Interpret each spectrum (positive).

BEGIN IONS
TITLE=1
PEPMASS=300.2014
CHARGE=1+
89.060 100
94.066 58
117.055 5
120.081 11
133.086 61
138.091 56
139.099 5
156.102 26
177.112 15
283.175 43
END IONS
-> Composition C12H30NO7+; not identified further. Likely class: Organooxygen compounds. Retention 171 s.
Peak assignments: 89.060 C4H9O2+; 117.055 C5H9O3+; 133.086 C6H13O3+; 156.102 C8H14NO2+; 283.175 C12H27O7+

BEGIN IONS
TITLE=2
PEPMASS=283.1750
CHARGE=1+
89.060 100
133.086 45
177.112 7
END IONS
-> Formula C12H26O7, ion [M+H]+. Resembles Hexaethylene glycol (OCCOCCOCCOCCOCCOCCO) but not peak for peak; possibly an isomer. Class: Organic oxygen compounds > Organooxygen compounds. Possibly an in-source product of scan 1. Retention 171 s.
Peak assignments: 89.060 C4H9O2+; 133.086 C6H13O3+; 177.112 C8H17O4+

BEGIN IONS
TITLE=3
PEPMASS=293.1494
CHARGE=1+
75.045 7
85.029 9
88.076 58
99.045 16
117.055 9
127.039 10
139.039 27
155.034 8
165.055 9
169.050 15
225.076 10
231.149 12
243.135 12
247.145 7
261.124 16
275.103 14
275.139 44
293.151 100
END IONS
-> Ion formula probably C15H21N2O4+. Retention 173 s.
Peak assignments: 75.045 C3H7O2+; 85.029 C4H5O2+; 88.076 C4H10NO+; 99.045 C5H7O2+; 117.055 C5H9O3+; 127.039 C6H7O3+; 139.039 C7H7O3+; 155.034 C7H7O4+; 165.055 C9H9O3+; 169.050 C8H9O4+; 231.149 C14H19N2O+; 243.135 C11H19N2O4+; 247.145 C14H19N2O2+; 261.124 C14H17N2O3+; 275.139 C15H19N2O3+; 293.151 precursor

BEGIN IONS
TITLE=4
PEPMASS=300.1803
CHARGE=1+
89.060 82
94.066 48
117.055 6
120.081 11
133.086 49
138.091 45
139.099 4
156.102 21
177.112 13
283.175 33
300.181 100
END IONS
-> Composition C15H26NO5+; not identified further. Retention 172 s.
Peak assignments: 89.060 C4H9O2+; 94.066 C6H8N+; 117.055 C5H9O3+; 120.081 C8H10N+; 133.086 C6H13O3+; 138.091 C8H12NO+; 156.102 C8H14NO2+; 177.112 C8H17O4+; 300.181 precursor

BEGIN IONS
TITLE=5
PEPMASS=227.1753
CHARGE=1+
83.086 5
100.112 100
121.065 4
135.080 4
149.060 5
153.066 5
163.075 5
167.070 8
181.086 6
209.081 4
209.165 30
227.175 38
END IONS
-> Composition C12H23N2O2+; not identified further. Retention 172 s.
Peak assignments: 83.086 C6H11+; 100.112 C6H14N+; 121.065 C8H9O+; 135.080 C9H11O+; 209.165 C12H21N2O+; 227.175 precursor

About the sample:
Source given for the study: environmental samples
Instrument: Q Exactive
Preparation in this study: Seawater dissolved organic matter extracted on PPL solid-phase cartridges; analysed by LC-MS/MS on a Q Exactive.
Study design: Coastal seawater dissolved organic matter extracted by solid phase (PPL) from Hawaii sites was profiled by non-targeted LC-MS/MS. Samples come from two surveys (SMART and MBHUI) with blanks and QC runs.
Sample: setting: coastal survey (MBHUI); extract: PPL solid phase extraction; material: seawater dissolved organic matter (PPL extract)
Project: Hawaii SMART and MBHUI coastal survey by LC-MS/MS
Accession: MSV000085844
